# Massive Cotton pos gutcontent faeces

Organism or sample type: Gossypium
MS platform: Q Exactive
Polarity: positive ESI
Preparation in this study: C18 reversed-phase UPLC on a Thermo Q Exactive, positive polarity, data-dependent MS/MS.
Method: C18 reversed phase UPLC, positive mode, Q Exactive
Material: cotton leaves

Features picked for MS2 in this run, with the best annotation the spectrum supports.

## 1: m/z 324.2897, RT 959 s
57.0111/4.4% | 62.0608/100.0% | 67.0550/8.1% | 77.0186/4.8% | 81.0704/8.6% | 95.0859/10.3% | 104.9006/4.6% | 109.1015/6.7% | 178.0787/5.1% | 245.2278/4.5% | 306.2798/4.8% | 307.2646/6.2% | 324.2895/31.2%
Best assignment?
Lipid NAE 18:2 (C20H37NO2, [M+H]+); chains and positions are not fixed. (p = 0.95).
Peak assignments: 324.2895 precursor | 307.2646 C20H35O2+ (NH3 lost) | 306.2798 C20H36NO+ (H2O lost) | 245.2278 C18H29+ (C2H9NO2 lost) | 109.1015 C8H13+ | 95.0859 C7H11+ | 81.0704 C6H9+ | 67.0550 C5H7+ | 62.0608 C2H8NO+

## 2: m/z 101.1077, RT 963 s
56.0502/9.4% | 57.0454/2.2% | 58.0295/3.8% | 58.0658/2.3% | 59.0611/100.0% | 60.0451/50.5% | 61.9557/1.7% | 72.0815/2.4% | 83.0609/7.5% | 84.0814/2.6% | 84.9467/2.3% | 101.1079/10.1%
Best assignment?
Ion C5H13N2+, likely [M+H]+ of C5H12N2; structure open. (p = 0.94).
Peak assignments: 101.1079 precursor | 59.0611 C2H7N2+ (C3H6 lost) | 56.0502 C3H6N+ (C2H7N lost)

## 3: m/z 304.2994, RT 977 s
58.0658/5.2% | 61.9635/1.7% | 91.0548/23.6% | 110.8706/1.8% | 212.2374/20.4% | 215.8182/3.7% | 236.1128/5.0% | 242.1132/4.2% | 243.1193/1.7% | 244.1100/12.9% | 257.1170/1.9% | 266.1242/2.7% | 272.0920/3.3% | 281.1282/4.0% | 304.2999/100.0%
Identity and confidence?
Ion formula C21H38N+; adduct and structure open. (p = 1.00).
Peak assignments: 304.2999 precursor | 212.2374 C14H30N+ (C7H8 lost) | 91.0548 C7H7+ | 58.0658 C3H8N+

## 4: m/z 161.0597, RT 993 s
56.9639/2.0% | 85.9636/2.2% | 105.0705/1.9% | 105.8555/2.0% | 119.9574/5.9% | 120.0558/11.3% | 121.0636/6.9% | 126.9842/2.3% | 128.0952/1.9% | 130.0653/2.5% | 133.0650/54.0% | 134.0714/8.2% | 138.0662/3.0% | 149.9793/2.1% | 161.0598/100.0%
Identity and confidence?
Ion formula C10H9O2+; adduct and structure open. Another ion of the same compound would help confirm this. (p = 0.96).
Peak assignments: 161.0598 precursor | 133.0650 C9H9O+ (CO lost)

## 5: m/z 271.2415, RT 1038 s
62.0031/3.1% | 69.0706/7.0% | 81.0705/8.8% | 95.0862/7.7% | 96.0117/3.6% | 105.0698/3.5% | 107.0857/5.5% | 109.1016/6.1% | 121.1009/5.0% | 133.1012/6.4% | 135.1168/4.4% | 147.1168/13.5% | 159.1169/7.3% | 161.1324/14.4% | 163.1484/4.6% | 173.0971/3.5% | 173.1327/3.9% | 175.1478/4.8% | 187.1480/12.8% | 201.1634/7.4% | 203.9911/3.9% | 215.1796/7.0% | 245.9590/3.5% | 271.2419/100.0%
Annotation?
Ion formula C20H31+; adduct and structure open. (p = 1.00).
Peak assignments: 271.2419 precursor | 215.1796 C16H23+ (C4H8 lost) | 187.1480 C14H19+ (C6H12 lost) | 173.1327 C13H17+ (C7H14 lost) | 163.1484 C12H19+ | 161.1324 C12H17+ | 159.1169 C12H15+ | 147.1168 C11H15+ | 135.1168 C10H15+ | 133.1012 C10H13+ | 121.1009 C9H13+ | 109.1016 C8H13+ | 107.0857 C8H11+ | 105.0698 C8H9+ | 95.0862 C7H11+ | 81.0705 C6H9+ | 69.0706 C5H9+

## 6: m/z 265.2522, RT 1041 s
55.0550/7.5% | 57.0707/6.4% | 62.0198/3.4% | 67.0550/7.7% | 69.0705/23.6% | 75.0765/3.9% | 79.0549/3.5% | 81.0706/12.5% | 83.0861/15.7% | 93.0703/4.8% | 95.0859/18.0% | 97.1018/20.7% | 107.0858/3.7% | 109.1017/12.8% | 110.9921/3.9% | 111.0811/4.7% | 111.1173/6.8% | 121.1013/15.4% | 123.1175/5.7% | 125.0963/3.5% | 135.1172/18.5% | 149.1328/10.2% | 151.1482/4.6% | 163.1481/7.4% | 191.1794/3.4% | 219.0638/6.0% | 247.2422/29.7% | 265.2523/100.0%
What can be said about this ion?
Ion formula C18H33O+; adduct and structure open. (p = 1.00).
Peak assignments: 265.2523 precursor | 247.2422 C18H31+ (H2O lost) | 191.1794 C14H23+ (C4H10O lost) | 163.1481 C12H19+ | 151.1482 C11H19+ | 149.1328 C11H17+ | 135.1172 C10H15+ | 125.0963 C8H13O+ | 123.1175 C9H15+ | 121.1013 C9H13+ | 111.1173 C8H15+ | 111.0811 C7H11O+ | 109.1017 C8H13+ | 107.0858 C8H11+ | 97.1018 C7H13+ | 95.0859 C7H11+ | 93.0703 C7H9+ | 83.0861 C6H11+ | 81.0706 C6H9+ | 79.0549 C6H7+ | 69.0705 C5H9+ | 67.0550 C5H7+ | 57.0707 C4H9+ | 55.0550 C4H7+

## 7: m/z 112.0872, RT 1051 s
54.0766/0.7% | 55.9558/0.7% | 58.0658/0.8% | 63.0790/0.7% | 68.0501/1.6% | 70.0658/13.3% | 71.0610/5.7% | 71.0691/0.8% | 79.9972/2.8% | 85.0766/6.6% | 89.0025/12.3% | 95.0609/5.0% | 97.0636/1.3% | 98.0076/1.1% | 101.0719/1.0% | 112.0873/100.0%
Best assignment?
Ion formula C5H10N3+; adduct and structure open. Class: Azoles. (p = 1.00).
Peak assignments: 112.0873 precursor | 95.0609 C5H7N2+ (NH3 lost) | 85.0766 C4H9N2+ (HCN lost) | 71.0610 C3H7N2+ (C2H3N lost) | 70.0658 C4H8N+ (CH2N2 lost) | 68.0501 C4H6N+ (CH4N2 lost) | 58.0658 C3H8N+ (C2H2N2 lost)

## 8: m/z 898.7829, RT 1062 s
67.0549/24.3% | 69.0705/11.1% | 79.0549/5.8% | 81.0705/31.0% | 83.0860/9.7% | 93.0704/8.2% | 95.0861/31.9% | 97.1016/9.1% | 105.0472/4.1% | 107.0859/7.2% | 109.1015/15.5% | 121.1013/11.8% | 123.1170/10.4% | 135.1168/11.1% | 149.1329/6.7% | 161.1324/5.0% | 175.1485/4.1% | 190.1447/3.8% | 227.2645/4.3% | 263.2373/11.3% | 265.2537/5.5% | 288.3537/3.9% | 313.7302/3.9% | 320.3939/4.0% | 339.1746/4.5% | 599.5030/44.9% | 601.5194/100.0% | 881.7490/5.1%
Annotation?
[M+NH4]+ of TG 54:5, C57H100O6 (rule-based lipid annotation).
Peak assignments: 601.5194 C39H69O4+ | 265.2537 C18H33O+ | 263.2373 C18H31O+ | 175.1485 C13H19+ | 161.1324 C12H17+ | 149.1329 C11H17+ | 135.1168 C10H15+ | 123.1170 C9H15+ | 121.1013 C9H13+ | 109.1015 C8H13+ | 107.0859 C8H11+ | 97.1016 C7H13+ | 95.0861 C7H11+ | 93.0704 C7H9+ | 83.0860 C6H11+ | 81.0705 C6H9+ | 79.0549 C6H7+ | 69.0705 C5H9+ | 67.0549 C5H7+

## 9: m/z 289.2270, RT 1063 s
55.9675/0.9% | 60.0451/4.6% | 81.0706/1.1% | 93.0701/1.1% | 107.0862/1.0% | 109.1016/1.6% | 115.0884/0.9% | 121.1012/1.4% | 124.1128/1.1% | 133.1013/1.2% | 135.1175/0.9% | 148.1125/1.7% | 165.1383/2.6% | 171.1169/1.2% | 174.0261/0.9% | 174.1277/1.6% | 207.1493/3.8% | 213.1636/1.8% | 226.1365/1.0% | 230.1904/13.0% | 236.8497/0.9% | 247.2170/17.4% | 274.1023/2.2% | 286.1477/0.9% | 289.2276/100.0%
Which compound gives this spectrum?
Ion formula C18H29N2O+; adduct and structure open. (p = 0.97).
Peak assignments: 289.2276 precursor | 247.2170 C16H27N2+ (C2H2O lost) | 230.1904 C16H24N+ (C2H5NO lost) | 207.1493 C12H19N2O+ (C6H10 lost) | 174.1277 C12H16N+ | 171.1169 C13H15+ | 165.1383 C10H17N2+ | 148.1125 C10H14N+ | 135.1175 C10H15+ | 133.1013 C10H13+ | 124.1128 C8H14N+ | 121.1012 C9H13+ | 109.1016 C8H13+ | 107.0862 C8H11+ | 93.0701 C7H9+ | 81.0706 C6H9+ | 60.0451 C2H6NO+

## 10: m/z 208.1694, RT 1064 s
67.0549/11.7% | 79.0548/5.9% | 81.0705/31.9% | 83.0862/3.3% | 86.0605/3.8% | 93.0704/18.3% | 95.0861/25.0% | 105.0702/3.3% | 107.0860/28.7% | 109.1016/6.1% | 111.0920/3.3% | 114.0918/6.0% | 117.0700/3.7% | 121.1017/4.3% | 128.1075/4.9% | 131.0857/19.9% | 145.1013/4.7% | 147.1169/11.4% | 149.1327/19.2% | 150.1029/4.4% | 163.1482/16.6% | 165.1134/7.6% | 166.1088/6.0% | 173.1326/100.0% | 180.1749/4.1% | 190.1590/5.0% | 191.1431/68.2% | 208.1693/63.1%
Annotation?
Ion formula C13H22NO+; adduct and structure open. (p = 0.99).
Peak assignments: 208.1693 precursor | 191.1431 C13H19O+ (NH3 lost) | 190.1590 C13H20N+ (H2O lost) | 180.1749 C12H22N+ (CO lost) | 173.1326 C13H17+ (H2O + NH3 lost) | 163.1482 C12H19+ (CH3NO lost) | 149.1327 C11H17+ (C2H5NO lost) | 147.1169 C11H15+ (C2H7NO lost) | 145.1013 C11H13+ (C2H9NO lost) | 131.0857 C10H11+ (C3H11NO lost) | 128.1075 C7H14NO+ (C6H8 lost) | 121.1017 C9H13+ (C4H9NO lost) | 114.0918 C6H12NO+ (C7H10 lost) | 109.1016 C8H13+ (C5H9NO lost) | 107.0860 C8H11+ | 95.0861 C7H11+ | 93.0704 C7H9+ | 81.0705 C6H9+ | 79.0548 C6H7+ | 67.0549 C5H7+

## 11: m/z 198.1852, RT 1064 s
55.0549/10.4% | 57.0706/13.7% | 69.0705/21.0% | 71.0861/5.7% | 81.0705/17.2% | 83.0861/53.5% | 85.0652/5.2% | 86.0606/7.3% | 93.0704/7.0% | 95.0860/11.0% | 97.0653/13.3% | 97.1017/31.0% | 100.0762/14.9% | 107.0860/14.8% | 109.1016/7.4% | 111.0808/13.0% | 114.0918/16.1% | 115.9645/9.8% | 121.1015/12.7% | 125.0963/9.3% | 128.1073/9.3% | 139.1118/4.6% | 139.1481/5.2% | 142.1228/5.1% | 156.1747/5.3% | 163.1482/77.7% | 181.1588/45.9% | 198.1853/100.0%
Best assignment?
Ion formula C12H24NO+; adduct and structure open. (p = 1.00).
Peak assignments: 198.1853 precursor | 181.1588 C12H21O+ (NH3 lost) | 163.1482 C12H19+ (H2O + NH3 lost) | 156.1747 C10H22N+ (C2H2O lost) | 142.1228 C8H16NO+ (C4H8 lost) | 139.1481 C10H19+ (C2H5NO lost) | 139.1118 C9H15O+ (C3H9N lost) | 128.1073 C7H14NO+ (C5H10 lost) | 125.0963 C8H13O+ (C4H11N lost) | 121.1015 C9H13+ (C3H11NO lost) | 114.0918 C6H12NO+ (C6H12 lost) | 111.0808 C7H11O+ (C5H13N lost) | 109.1016 C8H13+ (C4H11NO lost) | 107.0860 C8H11+ (C4H13NO lost) | 100.0762 C5H10NO+ (C7H14 lost) | 97.1017 C7H13+ | 97.0653 C6H9O+ | 95.0860 C7H11+ | 93.0704 C7H9+ | 86.0606 C4H8NO+ | 85.0652 C5H9O+ | 83.0861 C6H11+ | 81.0705 C6H9+ | 71.0861 C5H11+ | 69.0705 C5H9+ | 57.0706 C4H9+ | 55.0549 C4H7+

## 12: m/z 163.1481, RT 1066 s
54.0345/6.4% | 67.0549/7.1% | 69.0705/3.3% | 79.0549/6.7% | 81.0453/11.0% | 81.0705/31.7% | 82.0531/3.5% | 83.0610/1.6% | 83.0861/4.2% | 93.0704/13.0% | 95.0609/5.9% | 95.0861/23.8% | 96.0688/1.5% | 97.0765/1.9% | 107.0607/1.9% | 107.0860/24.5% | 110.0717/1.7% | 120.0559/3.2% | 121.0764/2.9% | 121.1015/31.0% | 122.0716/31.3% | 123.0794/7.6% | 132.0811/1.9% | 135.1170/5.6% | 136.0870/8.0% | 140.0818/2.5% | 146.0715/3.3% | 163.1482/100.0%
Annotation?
Ion formula C12H19+; adduct and structure open. (p = 1.00).
Peak assignments: 163.1482 precursor | 135.1170 C10H15+ (C2H4 lost) | 121.1015 C9H13+ (C3H6 lost) | 107.0860 C8H11+ (C4H8 lost) | 95.0861 C7H11+ (C5H8 lost) | 93.0704 C7H9+ (C5H10 lost) | 83.0861 C6H11+ (C6H8 lost) | 81.0705 C6H9+ (C6H10 lost) | 79.0549 C6H7+ (C6H12 lost) | 69.0705 C5H9+ (C7H10 lost) | 67.0549 C5H7+ (C7H12 lost)
